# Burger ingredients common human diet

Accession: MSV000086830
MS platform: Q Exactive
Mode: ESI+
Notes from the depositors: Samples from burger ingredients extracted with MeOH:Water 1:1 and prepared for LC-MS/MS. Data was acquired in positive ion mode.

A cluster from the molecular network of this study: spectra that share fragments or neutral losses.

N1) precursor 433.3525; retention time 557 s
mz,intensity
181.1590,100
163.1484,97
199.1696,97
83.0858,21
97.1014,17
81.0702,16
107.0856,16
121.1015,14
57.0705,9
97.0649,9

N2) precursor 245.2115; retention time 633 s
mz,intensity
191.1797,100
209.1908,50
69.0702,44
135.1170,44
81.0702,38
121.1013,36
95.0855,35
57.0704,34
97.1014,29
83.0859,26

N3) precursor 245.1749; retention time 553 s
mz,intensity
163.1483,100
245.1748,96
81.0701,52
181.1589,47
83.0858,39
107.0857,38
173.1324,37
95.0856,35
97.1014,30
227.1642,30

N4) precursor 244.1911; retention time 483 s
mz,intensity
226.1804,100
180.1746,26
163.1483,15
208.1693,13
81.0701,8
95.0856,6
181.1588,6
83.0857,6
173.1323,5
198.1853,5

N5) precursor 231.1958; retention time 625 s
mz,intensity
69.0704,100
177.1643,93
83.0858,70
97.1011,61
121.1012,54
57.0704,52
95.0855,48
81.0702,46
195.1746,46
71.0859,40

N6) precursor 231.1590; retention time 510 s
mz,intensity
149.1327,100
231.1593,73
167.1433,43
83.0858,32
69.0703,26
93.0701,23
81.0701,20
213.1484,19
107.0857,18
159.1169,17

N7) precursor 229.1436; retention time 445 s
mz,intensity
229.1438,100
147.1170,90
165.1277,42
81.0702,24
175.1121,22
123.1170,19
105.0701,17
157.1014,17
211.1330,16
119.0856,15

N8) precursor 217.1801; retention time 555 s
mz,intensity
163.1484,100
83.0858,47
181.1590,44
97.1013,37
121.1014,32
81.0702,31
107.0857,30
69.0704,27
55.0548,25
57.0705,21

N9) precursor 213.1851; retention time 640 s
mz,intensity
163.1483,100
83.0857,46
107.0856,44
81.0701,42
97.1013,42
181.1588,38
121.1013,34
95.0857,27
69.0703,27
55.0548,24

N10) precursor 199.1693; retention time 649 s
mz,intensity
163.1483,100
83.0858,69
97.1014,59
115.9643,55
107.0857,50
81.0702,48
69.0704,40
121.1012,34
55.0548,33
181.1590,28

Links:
N3 = N6 +CH2 (14.0159)
N3 = N8 +CO (27.9948)
N3 = N9 +O2 (31.9899)
N3 = N4 +O -HN (0.9839)
N1 = N3 +C11H24O2 (188.1776)
N6 = N7 +H2 (2.0154)
N2 = N8 +C2H4 (28.0314)
N8 = N10 +H2O (18.0109)
N5 = N8 +CH2 (14.0156)

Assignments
N3: Assigned ions: 181.1589 C12H21O+, 163.1483 C12H19+, 83.0858 C6H11+, 81.0701 C6H9+. Level 2: Brassylic acid | C13H24O4 | [M+H]+ | C(=O)(O)CCCCCCCCCCCC(=O)O The spectrum does not place double bonds or branches.
N6: Fragment formulas: 167.1433 C11H19O+, 149.1327 C11H17+, 93.0701 C7H9+, 83.0858 C6H11+, 81.0701 C6H9+, 69.0703 C5H9+. Ion C12H23O4+, likely [M+H]+ of C12H22O4; structure open.
N8: Fragment formulas: 181.1590 C12H21O+, 163.1484 C12H19+, 97.1013 C7H13+, 83.0858 C6H11+. Ion C12H25O3+, likely [M+H]+ of C12H24O3; structure open. Likely class: Fatty Acyls.
N9: Composition C13H25O2+; not identified further.
N4: Ion C13H26NO3+, likely [M+H]+ of C13H25NO3; structure open. Likely class: Fatty Acyls.
N1: Composition C24H49O6+; not identified further.
N7: Fragments: 165.1277 C11H17O+, 147.1170 C11H15+, 81.0702 C6H9+. [M+H]+ of C12H20O4. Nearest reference: FA 12:2;O2; the fit is partial.
N2: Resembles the [M+H]+ spectrum of 12-Hydroxy lauric acid (O=C(O)CCCCCCCCCCCO, m/z 217.1798); the precursor differs by +C2H4. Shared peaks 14, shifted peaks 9. That gives C14H28O3 ([M+H]+). Probably C2H4 more (chain two carbons longer, or two methyls); the site is not known. The formula is firmer than the structure.
N10: Fragment formulas: 163.1483 C12H19+, 97.1014 C7H13+, 83.0858 C6H11+. Composition C12H23O2+; not identified further.
N5: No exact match. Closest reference: 3-Hydroxydecanoic acid, CCCCCCCC(O)CC(=O)O ([M+H]+ 189.1485), shifted by +42.0470 (+C3H6). 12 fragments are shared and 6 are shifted. Ion C13H27O3+, neutral C13H26O3. Most simply C3H6 more (longer chain), position undetermined. The link is tentative.
